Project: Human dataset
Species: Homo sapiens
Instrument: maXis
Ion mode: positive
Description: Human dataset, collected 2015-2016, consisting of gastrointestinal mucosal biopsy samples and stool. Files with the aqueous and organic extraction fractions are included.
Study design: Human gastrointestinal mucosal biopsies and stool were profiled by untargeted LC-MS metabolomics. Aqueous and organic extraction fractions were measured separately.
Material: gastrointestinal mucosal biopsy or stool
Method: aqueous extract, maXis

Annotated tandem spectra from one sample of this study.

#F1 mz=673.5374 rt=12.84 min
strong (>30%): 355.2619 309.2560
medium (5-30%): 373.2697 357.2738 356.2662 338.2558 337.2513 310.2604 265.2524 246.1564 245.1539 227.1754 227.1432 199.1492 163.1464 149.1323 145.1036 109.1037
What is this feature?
C42H73O6+; most likely C42H72O6 as [M+H]+. No structure assigned. Class: Steroids and steroid derivatives. (p = 0.95).
Candidates for C42H72O6 [M+H]+, with the chance of each: CCCCCCC(O)CCCCCCCCCCC(=O)OC1CCC2(C)C(CCC3C2CC(=O)C2(C)C(C(C)CCC(=O)O)CCC32)C1 (in silico) 9% | CCCCCCCCC=CCCCCCCCC(=O)OC1CCC2(C)C(C1)CC(O)C1C2CC(O)C2(C)C(C(C)CCC(=O)O)CCC12 7% | something else 84%
Assigned peaks: 149.1323 C11H17+ | 199.1492 C15H19+ | 227.1432 C16H19O+ | 245.1539 C16H21O2+ | 265.2524 C18H33O+ | 309.2560 C23H33+ | 337.2513 C24H33O+ | 355.2619 C24H35O2+

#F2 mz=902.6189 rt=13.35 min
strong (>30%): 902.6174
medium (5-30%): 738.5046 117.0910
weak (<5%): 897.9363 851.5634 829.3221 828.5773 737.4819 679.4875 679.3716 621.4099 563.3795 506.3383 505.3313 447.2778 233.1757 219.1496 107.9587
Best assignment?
Not annotated.

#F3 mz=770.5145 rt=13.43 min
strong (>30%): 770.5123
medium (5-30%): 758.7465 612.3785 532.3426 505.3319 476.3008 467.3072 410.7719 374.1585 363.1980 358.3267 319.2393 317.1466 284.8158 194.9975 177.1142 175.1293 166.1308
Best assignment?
Unassigned.

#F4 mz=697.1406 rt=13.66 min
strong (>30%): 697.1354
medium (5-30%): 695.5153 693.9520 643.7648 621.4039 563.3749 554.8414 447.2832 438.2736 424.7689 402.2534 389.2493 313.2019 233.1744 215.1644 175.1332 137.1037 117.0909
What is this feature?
Not annotated.

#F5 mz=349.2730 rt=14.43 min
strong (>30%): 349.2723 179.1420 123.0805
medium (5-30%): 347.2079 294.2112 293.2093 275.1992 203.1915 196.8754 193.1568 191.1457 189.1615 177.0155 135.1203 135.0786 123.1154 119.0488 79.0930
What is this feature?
Ion formula C22H37O3+; adduct and structure open. (p = 0.92).
Candidates, with the chance of each: CCCC=Cc1oc(CCCCCCCCCCC(=O)O)c(C)c1C as [M+H]+ 8% | 12,15-Epoxy-13,14-dimethyleicosa-10,12,14-trienoic acid, CCCCCc1oc(C=CCCCCCCCCC(=O)O)c(C)c1C as [M+H]+ 8% | CC(=O)OCC=C(C)CCC=C(C)CCC=C(C)CCC1OC1(C)C as [M+H]+ 6% | Amphidinin A, C=C(C)CC=CC1OC(C)(CC(=C)C(C)CC(O)CC(O)CO)CC1C as [M+H-H2O]+ 4% | something else 74%
Assigned peaks: 119.0488 C8H7O+ | 123.0805 C8H11O+ | 179.1420 C12H19O+ | 275.1992 C18H27O2+ (C4H10O lost) | 293.2093 C18H29O3+ (C4H8 lost) | 349.2723 C22H37O3+ precursor
